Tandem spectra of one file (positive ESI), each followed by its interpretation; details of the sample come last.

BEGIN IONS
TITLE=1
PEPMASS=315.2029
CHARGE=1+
70.065 56 C4H8N+
84.081 52 C5H10N+
96.079 9
101.107 9 C5H13N2+
129.103 10 C6H13N2O+
140.069 100 C5H8N4O+•
141.102 15 C7H13N2O+
147.114 15 C6H15N2O2+
187.109 21 C8H15N2O3+
244.166 25 C11H22N3O3+ (loss of C3H5NO)
END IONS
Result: [M+H]+ of C14H26N4O4: alanylprolyllysine, CC(N)C(=O)N1CCCC1C(=O)NC(CCCCN)C(=O)O, or an isomer much like it. Class: Polypeptides. Observed at 1.2 min.
Candidates for C14H26N4O4 [M+H]+, with the chance of each: alanylprolyllysine, CC(N)C(=O)N1CCCC1C(=O)NC(CCCCN)C(=O)O (0.43); Lys-Pro-Ala, CC(NC(=O)C1CCCN1C(=O)C(N)CCCCN)C(=O)O (0.09); not listed (0.48)

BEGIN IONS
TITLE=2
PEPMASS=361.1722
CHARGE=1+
55.054 8 C4H7+
72.081 100 C4H10N+
84.044 14 C4H6NO+
86.096 27 C5H12N+
87.055 10 C3H7N2O+
130.050 9 C5H8NO3+
136.040 12 C7H6NO2+
185.056 9 C7H9N2O4+
245.077 8 C9H13N2O6+
262.103 10 C9H16N3O6+ (loss of C5H9NO)
END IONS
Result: C14H25N4O7+; most likely C14H24N4O7 as [M+H]+. No structure assigned. Observed at 1.4 min.
Candidates for C14H24N4O7 [M+H]+, with the chance of each: Val-Asn-Glu, CC(C)C(N)C(=O)NC(CC(N)=O)C(=O)NC(CCC(=O)O)C(=O)O (0.45); Val-Glu-Asn, CC(C)C(N)C(=O)NC(CCC(=O)O)C(=O)NC(CC(N)=O)C(=O)O (0.07); not listed (0.48)

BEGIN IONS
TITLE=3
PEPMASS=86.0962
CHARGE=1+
56.049 49 C3H6N+ (loss of C2H6)
57.057 100
58.065 7 C3H8N+ (loss of C2H4)
68.048 1
69.070 33 C5H9+ (loss of NH3)
70.065 19 C4H8N+ (loss of CH4)
70.997 2
71.073 14
86.097 56 C5H12N+ (precursor)
END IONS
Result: Composition C5H12N+; not identified further. Possibly formed in the source. Observed at 1.4 min.

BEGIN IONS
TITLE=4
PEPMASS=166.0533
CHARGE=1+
56.049 51 C3H6N+
57.033 3 C3H5O+
74.023 100 C2H4NO2+ (loss of C3H8OS)
74.061 6 C3H8NO+ (loss of C2H4O2S)
75.026 15
84.043 5
84.081 4
102.055 24 C4H8NO2+ (loss of CH4OS)
120.082 3
149.026 11 C5H9O3S+ (loss of NH3)
END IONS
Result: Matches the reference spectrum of Methionine sulfoxide. Formula C5H11NO3S, ion [M+H]+, structure C[S+]([O-])CCC(N)C(=O)O. Regioisomers cannot be ruled out by MS2. Class: Carboxylic acids and derivatives. Observed at 1.2 min.

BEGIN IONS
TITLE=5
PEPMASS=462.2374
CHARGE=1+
56.049 20 C3H6N+
70.065 73 C4H8N+
84.081 29 C5H10N+
99.056 15 C4H7N2O+
127.087 28 C6H11N2O+
147.113 14 C6H15N2O2+
191.085 27
244.166 100 C11H22N3O3+
398.240 24 C18H32N5O5+ (loss of CH4OS)
462.238 41 C19H36N5O6S+ (precursor)
END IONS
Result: C19H36N5O6S+; most likely C19H35N5O6S as [M+H]+. No structure assigned. Observed at 1.3 min.
Candidates for C19H35N5O6S [M+H]+, with the chance of each: CC(NC(=O)C(N)CCS(C)=O)C(=O)N1CCCC1C(=O)NC(CCCCN)C(=O)O (in silico) (0.13); not listed (0.87)

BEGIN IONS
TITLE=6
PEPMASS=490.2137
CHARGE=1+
70.065 56 C4H8N+
74.060 17 C3H8NO+
84.081 16 C5H10N+
86.096 32 C5H12N+
189.086 10
203.103 100 C8H15N2O4+
204.105 11
217.082 31 C8H13N2O5+
217.118 11 C9H17N2O4+
274.141 14 C11H20N3O5+
END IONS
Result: C19H32N5O10+; most likely C19H31N5O10 as [M+H]+. No structure assigned. Observed at 1.5 min.

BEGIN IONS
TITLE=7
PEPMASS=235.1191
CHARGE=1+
70.065 37 C4H8N+
81.045 11 C4H5N2+
82.053 23
83.060 28 C4H7N2+
93.045 14 C5H5N2+
110.072 100 C5H8N3+
162.103 12 C9H12N3+ (loss of C2H3NO2)
166.061 10 C7H8N3O2+ (loss of C4H7N)
207.124 10 C10H15N4O+ (loss of CO)
235.119 97 C11H15N4O2+ (precursor)
END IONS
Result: C11H14N4O2, seen as [M+H]+. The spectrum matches Cyclo(his-pro), C1CCN2C(=O)C(Cc3cnc[nH]3)NC(=O)C12 (MSI level 2). Compound class: Organic acids and derivatives / Carboxylic acids and derivatives. Observed at 1.4 min.

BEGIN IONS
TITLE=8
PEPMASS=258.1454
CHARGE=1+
84.044 55 C4H6NO+
84.081 100 C5H10N+
102.056 10
129.102 83 C6H13N2O+
130.087 34 C6H12NO2+
147.113 26 C6H15N2O2+
157.097 12 C7H13N2O2+
195.112 9 C10H15N2O2+ (loss of CH5NO2)
199.107 24 C9H15N2O3+ (loss of C2H5NO)
258.147 17 C11H20N3O4+ (precursor)
END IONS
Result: Composition C11H20N3O4+; not identified further. Class: Carboxylic acids and derivatives. Observed at 1.3 min.

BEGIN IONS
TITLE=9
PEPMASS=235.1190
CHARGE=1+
70.065 29 C4H8N+
72.080 76
81.045 10 C4H5N2+
82.052 19
83.060 24 C4H7N2+
93.045 12 C5H5N2+
110.071 86 C5H8N3+
118.086 72
207.125 10 C10H15N4O+ (loss of CO)
235.120 100 C11H15N4O2+ (precursor)
END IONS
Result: C11H14N4O2, [M+H]+: Cyclo(his-pro) or an isomer (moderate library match). O=C1NC(Cc2cnc[nH]2)C(=O)N2CCCC12. Class: Organic acids and derivatives > Carboxylic acids and derivatives. Observed at 1.4 min.

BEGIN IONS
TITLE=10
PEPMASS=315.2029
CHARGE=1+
70.065 100 C4H8N+
84.081 60 C5H10N+
129.102 10 C6H13N2O+
140.068 96 C5H8N4O+•
141.102 19 C7H13N2O+
147.113 17 C6H15N2O2+
169.097 10 C8H13N2O2+
187.108 25 C8H15N2O3+
226.156 7
244.167 34
END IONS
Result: [M+H]+ of C14H26N4O4: alanylprolyllysine, CC(N)C(=O)N1CCCC1C(=O)NC(CCCCN)C(=O)O, or an isomer much like it. Class: Polypeptides. Observed at 1.3 min.
Candidates for C14H26N4O4 [M+H]+, with the chance of each: alanylprolyllysine, CC(N)C(=O)N1CCCC1C(=O)NC(CCCCN)C(=O)O (0.43); Lys-Pro-Ala, CC(NC(=O)C1CCCN1C(=O)C(N)CCCCN)C(=O)O (0.09); not listed (0.48)

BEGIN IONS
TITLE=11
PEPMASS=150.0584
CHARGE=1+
56.049 81 C3H6N+ (loss of C2H6O2S)
61.011 100 C2H5S+ (loss of C3H7NO2)
74.024 15 C2H4NO2+ (loss of C3H8S)
74.060 7 C3H8NO+ (loss of C2H4OS)
84.045 5 C4H6NO+ (loss of CH6OS)
85.028 3 C4H5O2+ (loss of CH7NS)
87.026 17 C4H7S+ (loss of CH5NO2)
102.055 16 C4H8NO2+ (loss of CH4S)
104.053 41 C4H10NS+ (loss of CH2O2)
133.032 21 C5H9O2S+ (loss of NH3)
END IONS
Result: Neutral formula C5H11NO2S ([M+H]+); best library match Methionine, SMILES CSCCC(N)C(=O)O. Observed at 1.4 min.

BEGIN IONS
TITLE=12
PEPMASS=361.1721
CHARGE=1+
55.054 11 C4H7+
72.081 100 C4H10N+
84.045 14 C4H6NO+
86.097 20 C5H12N+
87.055 8 C3H7N2O+
118.086 13 C5H12NO2+
136.039 12 C7H6NO2+
201.124 10 C9H17N2O3+
227.067 9 C9H11N2O5+
245.077 10 C9H13N2O6+
END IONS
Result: C14H25N4O7+; most likely C14H24N4O7 as [M+H]+. No structure assigned. Observed at 1.4 min.
Candidates for C14H24N4O7 [M+H]+, with the chance of each: Val-Asn-Glu, CC(C)C(N)C(=O)NC(CC(N)=O)C(=O)NC(CCC(=O)O)C(=O)O (0.45); Val-Glu-Asn, CC(C)C(N)C(=O)NC(CCC(=O)O)C(=O)NC(CC(N)=O)C(=O)O (0.07); not listed (0.48)

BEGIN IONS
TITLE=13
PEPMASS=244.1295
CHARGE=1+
70.065 100 C4H8N+
71.068 3
84.045 5 C4H6NO+
84.081 8 C5H10N+
130.050 19 C5H8NO3+
147.076 27 C5H11N2O3+ (loss of C5H7NO)
185.092 5 C8H13N2O3+ (loss of C2H5NO)
209.091 2
227.105 3
244.130 3 C10H18N3O4+ (precursor)
END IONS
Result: Composition C10H18N3O4+; not identified further. Class: Carboxylic acids and derivatives. Possibly formed in the source. Observed at 1.3 min.

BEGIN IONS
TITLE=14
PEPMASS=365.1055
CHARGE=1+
84.080 4
118.086 7
185.044 4 C8H9O5+
188.036 5
198.084 10
199.085 8
203.052 61 C6H12NaO6+
220.066 15
227.064 4
365.106 100 C12H22NaO11+ (precursor)
END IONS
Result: Composition C12H22NaO11+; not identified further. Class: Organooxygen compounds. Observed at 1.2 min.

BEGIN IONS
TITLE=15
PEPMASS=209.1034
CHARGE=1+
81.045 23 C4H5N2+
82.052 41
83.061 22 C4H7N2+
93.045 18 C5H5N2+
95.060 9 C5H7N2+
110.072 100 C5H8N3+ (loss of C4H5NO2)
136.087 38 C7H10N3+ (loss of C2H3NO2)
166.061 16 C7H8N3O2+ (loss of C2H5N)
181.109 28 C8H13N4O+ (loss of CO)
209.104 28 C9H13N4O2+ (precursor)
END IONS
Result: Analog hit: Cyclo(his-pro) | O=C1NC(Cc2cnc[nH]2)C(=O)N2CCCC12 | [M+H]+ | delta -26.0157 | -C2H2. Likely C9H12N4O2, observed as [M+H]+. Most simply C2H2 fewer, position undetermined. The scaffold is a hypothesis. Observed at 1.3 min.

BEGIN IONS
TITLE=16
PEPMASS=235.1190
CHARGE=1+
70.065 30 C4H8N+
81.045 8 C4H5N2+
82.052 16
83.060 13 C4H7N2+
93.045 9 C5H5N2+
110.071 79 C5H8N3+
162.103 8 C9H12N3+ (loss of C2H3NO2)
166.061 7 C7H8N3O2+ (loss of C4H7N)
207.124 9 C10H15N4O+ (loss of CO)
235.119 100 C11H15N4O2+ (precursor)
END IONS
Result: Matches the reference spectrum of Cyclo(his-pro). Formula C11H14N4O2, ion [M+H]+, structure O=C1NC(Cc2cnc[nH]2)C(=O)N2CCCC12. (Organic acids and derivatives > Carboxylic acids and derivatives). Observed at 1.4 min.

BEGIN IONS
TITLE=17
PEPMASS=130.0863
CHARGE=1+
56.049 21 C3H6N+ (loss of C3H6O2)
67.055 6 C5H7+ (loss of CH5NO2)
83.060 99
84.044 31 C4H6NO+ (loss of C2H6O)
84.064 14
84.081 100 C5H10N+ (loss of CH2O2)
85.083 3
130.085 8 C6H12NO2+ (precursor)
END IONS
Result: C6H12NO2+; most likely C6H11NO2 as [M+H]+. No structure assigned. Class: Carboxylic acids and derivatives. Observed at 1.3 min.
Candidates for C6H11NO2 [M+H]+, with the chance of each: Pipecolic acid, O=C(O)C1CCCCN1 (0.35); 2-iminohexanoic acid, CCCCC(=N)C(=O)O (0.05); 2-imino-3-methylpentanoic acid, CCC(C)C(=N)C(=O)O (0.04); not listed (0.56)

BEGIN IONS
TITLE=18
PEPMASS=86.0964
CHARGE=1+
56.049 47 C3H6N+ (loss of C2H6)
57.057 52
69.070 61 C5H9+ (loss of NH3)
70.064 18 C4H8N+ (loss of CH4)
86.098 100
END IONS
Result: Composition C5H12N+; not identified further. Possibly formed in the source. Observed at 1.4 min.

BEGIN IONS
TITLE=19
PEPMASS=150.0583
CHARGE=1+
56.050 80 C3H6N+ (loss of C2H6O2S)
57.052 3
61.011 100 C2H5S+ (loss of C3H7NO2)
74.024 14 C2H4NO2+ (loss of C3H8S)
74.060 6 C3H8NO+ (loss of C2H4OS)
85.028 3 C4H5O2+ (loss of CH7NS)
87.027 12 C4H7S+ (loss of CH5NO2)
102.055 20 C4H8NO2+ (loss of CH4S)
104.053 35 C4H10NS+ (loss of CH2O2)
133.032 23 C5H9O2S+ (loss of NH3)
END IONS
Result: [M+H]+, C5H11NO2S, CSCCC(N)C(=O)O, Methionine [level 2]. Observed at 1.4 min.

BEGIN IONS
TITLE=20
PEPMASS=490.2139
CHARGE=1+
70.065 62 C4H8N+
74.060 22 C3H8NO+
84.044 13 C4H6NO+
84.081 11 C5H10N+
86.096 17 C5H12N+
189.088 9 C7H13N2O4+
203.103 100 C8H15N2O4+
204.106 8
217.082 24 C8H13N2O5+
217.119 10 C9H17N2O4+
END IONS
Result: C19H32N5O10+; most likely C19H31N5O10 as [M+H]+. No structure assigned. Observed at 1.4 min.

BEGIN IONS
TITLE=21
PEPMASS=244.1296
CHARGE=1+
70.065 100 C4H8N+
84.044 8 C4H6NO+
84.080 23 C5H10N+
130.050 11 C5H8NO3+
147.077 17 C5H11N2O3+ (loss of C5H7NO)
167.081 5 C8H11N2O2+ (loss of C2H7NO2)
185.092 11 C8H13N2O3+ (loss of C2H5NO)
209.092 5 C10H13N2O3+ (loss of H2O + NH3)
227.103 6 C10H15N2O4+ (loss of NH3)
244.130 4 C10H18N3O4+ (precursor)
END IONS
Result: Composition C10H18N3O4+; not identified further. Class: Carboxylic acids and derivatives. Possibly formed in the source. Observed at 1.3 min.

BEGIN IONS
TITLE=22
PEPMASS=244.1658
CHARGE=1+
55.054 19 C4H7+
70.065 90 C4H8N+
84.080 100 C5H10N+
101.108 19 C5H13N2+
129.101 16
139.087 17 C7H11N2O+
147.112 21 C6H15N2O2+ (loss of C5H7NO)
167.082 15 C8H11N2O2+ (loss of C3H11NO)
209.094 19
244.167 12 C11H22N3O3+ (precursor)
END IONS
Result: Composition C11H22N3O3+; not identified further. Possibly formed in the source. Observed at 1.2 min.

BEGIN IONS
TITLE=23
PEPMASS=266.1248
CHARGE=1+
56.050 29 C3H6N+
82.053 26
83.061 24 C4H7N2+
84.044 29 C4H6NO+
93.045 27 C5H5N2+
110.071 100 C5H8N3+
166.061 24 C7H8N3O2+
176.083 41 C9H10N3O+ (loss of C2H6N2O2)
221.103 79 C10H13N4O2+ (loss of CH3NO)
249.099 41
END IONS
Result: C11H16N5O3+; most likely C11H15N5O3 as [M+H]+. No structure assigned. Class: Carboxylic acids and derivatives. Observed at 1.3 min.
Candidates, with the chance of each: NC(=O)CCC1NC(=O)C(Cc2cnc[nH]2)NC1=O as [M+H]+ (in silico) (0.16); NC(=O)C(Cc1cnc[nH]1)NC(=O)C1CCC(=O)N1 as [M+H]+ (0.06); glutaminylhistidine, NC(=O)CCC(N)C(=O)NC(Cc1cnc[nH]1)C(=O)O as [M+H-H2O]+ (0.03); not listed (0.75)

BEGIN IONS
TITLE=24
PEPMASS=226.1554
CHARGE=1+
56.049 5 C3H6N+
70.065 66 C4H8N+
84.046 7
84.080 28 C5H10N+
125.071 36 C6H9N2O+
154.073 9
181.133 8 C10H17N2O+ (loss of CH3NO)
209.129 100 C11H17N2O2+ (loss of NH3)
210.133 6
226.155 15 C11H20N3O2+ (precursor)
END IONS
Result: C11H20N3O2+; most likely C11H19N3O2 as [M+H]+. No structure assigned. Observed at 1.5 min.
Candidates for C11H19N3O2 [M+H]+, with the chance of each: NCCCCC1NC(=O)C2CCCN2C1=O (0.30); not listed (0.70)

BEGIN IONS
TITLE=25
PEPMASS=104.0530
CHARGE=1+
45.987 7
56.049 22 C3H6N+ (loss of CH4S)
58.065 4 C3H8N+ (loss of CH2S)
61.010 100 C2H5S+ (loss of C2H5N)
77.039 21
END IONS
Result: Composition C4H10NS+; not identified further. Possibly formed in the source. Observed at 1.4 min.

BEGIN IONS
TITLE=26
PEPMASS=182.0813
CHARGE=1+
65.038 13 C5H5+
77.039 17 C6H5+ phenyl
91.054 61 C7H7+ benzyl/tropylium
95.050 17 C6H7O+ (loss of C3H5NO2)
105.045 11
107.049 10 C7H7O+ hydroxybenzyl
119.050 43 C8H7O+ (loss of CH5NO2)
123.044 58 C7H7O2+ (loss of C2H5NO)
136.076 100 C8H10NO+ tyrosine immonium
147.044 11 C9H7O2+ (loss of H2O + NH3)
END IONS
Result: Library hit: Tyrosine; C9H11NO3; [M+H]+; NC(Cc1ccc(O)cc1)C(=O)O. Stereochemistry is not determined. Class: Organic acids and derivatives > Carboxylic acids and derivatives. Observed at 1.4 min.

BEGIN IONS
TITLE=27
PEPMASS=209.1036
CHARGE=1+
55.041 13
81.044 21 C4H5N2+
82.053 29
83.060 38 C4H7N2+
93.046 10
110.071 100 C5H8N3+ (loss of C4H5NO2)
136.087 21 C7H10N3+ (loss of C2H3NO2)
181.107 16
192.078 12
209.104 27 C9H13N4O2+ (precursor)
END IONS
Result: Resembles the [M+H]+ spectrum of Cyclo(his-pro) (O=C1NC(Cc2cnc[nH]2)C(=O)N2CCCC12, m/z 235.1190); the precursor differs by -C2H2. Ion C9H13N4O2+, neutral C9H12N4O2. The link is tentative. Observed at 1.3 min.

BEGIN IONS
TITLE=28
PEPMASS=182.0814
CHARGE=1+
65.039 15 C5H5+
77.039 25 C6H5+ phenyl
91.054 63 C7H7+ benzyl/tropylium
95.049 19 C6H7O+ (loss of C3H5NO2)
105.045 13
107.049 14 C7H7O+ hydroxybenzyl
119.049 39 C8H7O+ (loss of CH5NO2)
123.044 60 C7H7O2+ (loss of C2H5NO)
136.076 100 C8H10NO+ tyrosine immonium
147.044 13 C9H7O2+ (loss of H2O + NH3)
END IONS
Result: Level 2: Tyrosine | C9H11NO3 | [M+H]+ | NC(Cc1ccc(O)cc1)C(=O)O A positional isomer or stereoisomer could give the same spectrum. Observed at 1.4 min.

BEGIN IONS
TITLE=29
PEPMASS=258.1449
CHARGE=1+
56.049 14 C3H6N+
84.044 58 C4H6NO+
84.081 100 C5H10N+
102.055 10 C4H8NO2+
129.102 66 C6H13N2O+
130.087 30 C6H12NO2+
147.113 19 C6H15N2O2+
195.112 9 C10H15N2O2+ (loss of CH5NO2)
241.119 8 C11H17N2O4+ (loss of NH3)
258.145 19 C11H20N3O4+ (precursor)
END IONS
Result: Composition C11H20N3O4+; not identified further. Observed at 1.3 min.

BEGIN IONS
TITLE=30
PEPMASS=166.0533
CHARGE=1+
56.050 40 C3H6N+
58.065 3 C3H8N+
65.006 3 CH5OS+
74.024 100 C2H4NO2+ (loss of C3H8OS)
74.059 7 C3H8NO+ (loss of C2H4O2S)
75.026 10
84.045 4 C4H6NO+ (loss of CH6O2S)
84.080 3
102.055 26 C4H8NO2+ (loss of CH4OS)
149.027 5 C5H9O3S+ (loss of NH3)
END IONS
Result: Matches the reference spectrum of Methionine sulfoxide. Formula C5H11NO3S, ion [M+H]+, structure C[S+]([O-])CCC(N)C(=O)O. A positional isomer or stereoisomer could give the same spectrum. Belongs to Organic acids and derivatives / Carboxylic acids and derivatives. Observed at 1.2 min.

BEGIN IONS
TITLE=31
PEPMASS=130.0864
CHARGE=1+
56.049 16 C3H6N+ (loss of C3H6O2)
57.069 4 C4H9+ (loss of C2H3NO2)
82.065 5 C5H8N+ (loss of CH4O2)
83.060 54
84.044 26 C4H6NO+ (loss of C2H6O)
84.054 4
84.081 100 C5H10N+ (loss of CH2O2)
85.049 5
90.946 5
130.086 9 C6H12NO2+ (precursor)
END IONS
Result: C6H12NO2+; most likely C6H11NO2 as [M+H]+. No structure assigned. Observed at 1.3 min.
Candidates for C6H11NO2 [M+H]+, with the chance of each: Pipecolic acid, O=C(O)C1CCCCN1 (0.34); 2-iminohexanoic acid, CCCCC(=N)C(=O)O (0.05); 2-imino-3-methylpentanoic acid, CCC(C)C(=N)C(=O)O (0.04); not listed (0.57)

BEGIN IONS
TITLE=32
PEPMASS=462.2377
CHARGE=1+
56.049 14 C3H6N+
70.065 76 C4H8N+
82.065 14 C5H8N+
84.081 30 C5H10N+
127.087 29 C6H11N2O+
147.113 21 C6H15N2O2+
191.085 25
244.165 100 C11H22N3O3+
398.240 26 C18H32N5O5+ (loss of CH4OS)
462.237 55 C19H36N5O6S+ (precursor)
END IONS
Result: C19H36N5O6S+; most likely C19H35N5O6S as [M+H]+. No structure assigned. Class: Polypeptides. Observed at 1.3 min.
Candidates for C19H35N5O6S [M+H]+, with the chance of each: CC(NC(=O)C(N)CCS(C)=O)C(=O)N1CCCC1C(=O)NC(CCCCN)C(=O)O (in silico) (0.13); not listed (0.87)

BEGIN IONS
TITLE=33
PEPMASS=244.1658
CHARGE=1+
70.065 100 C4H8N+
84.081 100 C5H10N+
85.084 8
118.086 9 C5H12NO2+
139.087 19 C7H11N2O+
147.112 16
167.081 14 C8H11N2O2+ (loss of C3H11NO)
185.094 16
209.092 17
227.104 9
END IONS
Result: Composition C11H22N3O3+; not identified further. Class: Carboxylic acids and derivatives. Possibly formed in the source. Observed at 1.3 min.

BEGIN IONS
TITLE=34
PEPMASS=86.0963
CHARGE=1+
55.019 4
56.049 50 C3H6N+ (loss of C2H6)
57.057 53
58.064 13 C3H8N+ (loss of C2H4)
65.036 2
67.053 3
69.070 45 C5H9+ (loss of NH3)
70.064 6 C4H8N+ (loss of CH4)
71.073 6
86.097 100 C5H12N+ (precursor)
END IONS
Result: Composition C5H12N+; not identified further. Possibly formed in the source. Observed at 1.4 min.

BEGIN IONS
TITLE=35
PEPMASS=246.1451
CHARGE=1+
55.054 16 C4H7+
69.069 6 C5H9+
70.065 8 C4H8N+
72.081 100 C4H10N+
84.044 13 C4H6NO+
84.080 8 C5H10N+
86.096 85 C5H12N+
118.086 39 C5H12NO2+
133.061 14 C4H9N2O3+
148.060 6 C5H10NO4+ (loss of C5H10N2)
END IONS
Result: C10H20N3O4+; most likely C10H19N3O4 as [M+H]+. No structure assigned. Class: Carboxylic acids and derivatives. Observed at 1.4 min.
Candidates for C10H19N3O4 [M+H]+, with the chance of each: Ile-Asn, CCC(C)C(N)C(=O)NC(CC(N)=O)C(=O)O (0.30); leucylasparagine, CC(C)CC(N)C(=O)NC(CC(N)=O)C(=O)O (0.10); not listed (0.60)

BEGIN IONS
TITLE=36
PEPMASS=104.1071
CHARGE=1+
45.033 8 C2H5O+ (loss of C3H9N)
58.065 28 C3H8N+ dimethyliminium
59.073 3
60.081 43 C3H10N+ protonated trimethylamine
61.084 3
69.033 16
70.036 2
86.059 6
87.044 23
104.107 100 C5H14NO+ (precursor)
END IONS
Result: Best structure, with high confidence: Choline, C[N+](C)(C)CCO (C5H14NO, [M]+). Observed at 1.2 min.
Candidates for C5H14NO [M]+, with the chance of each: Choline, C[N+](C)(C)CCO (0.94); not listed (0.06)

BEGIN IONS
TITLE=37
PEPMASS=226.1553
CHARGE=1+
70.065 57 C4H8N+
84.044 8 C4H6NO+
84.081 18 C5H10N+
110.071 9 C5H8N3+
125.071 46 C6H9N2O+
154.074 15 C7H10N2O2+•
181.134 8 C10H17N2O+ (loss of CH3NO)
209.129 100 C11H17N2O2+ (loss of NH3)
210.131 9
226.155 12 C11H20N3O2+ (precursor)
END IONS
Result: C11H20N3O2+; most likely C11H19N3O2 as [M+H]+. No structure assigned. Observed at 1.5 min.
Candidates for C11H19N3O2 [M+H]+, with the chance of each: NCCCCC1NC(=O)C2CCCN2C1=O (0.30); not listed (0.70)

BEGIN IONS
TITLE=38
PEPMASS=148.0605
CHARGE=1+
56.049 13 C3H6N+ (loss of C2H4O4)
84.044 100 C4H6NO+ (loss of CH2O2 + H2O)
84.080 30
85.028 4 C4H5O2+ (loss of CH5NO2)
85.048 2
85.083 2
102.055 15 C4H8NO2+ (loss of CH2O2)
130.051 4
130.086 2
148.060 1 C5H10NO4+ (precursor)
END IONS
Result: [M+H]+ of glutamic acid (C5H9NO4); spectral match. O=C(O)CCC(N)C(=O)O. Class: Organic acids and derivatives > Carboxylic acids and derivatives. Observed at 1.2 min.

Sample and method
Organism or sample type: Pseudomonas aeruginosa
Mass spectrometer: timsTOF Pro
Material: bacterial cell pellet
Medium: LB medium
Method: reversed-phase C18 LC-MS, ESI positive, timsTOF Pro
Strain: isolate CH4681
Time: grown to OD600 about 2
Extract: methanol
Project: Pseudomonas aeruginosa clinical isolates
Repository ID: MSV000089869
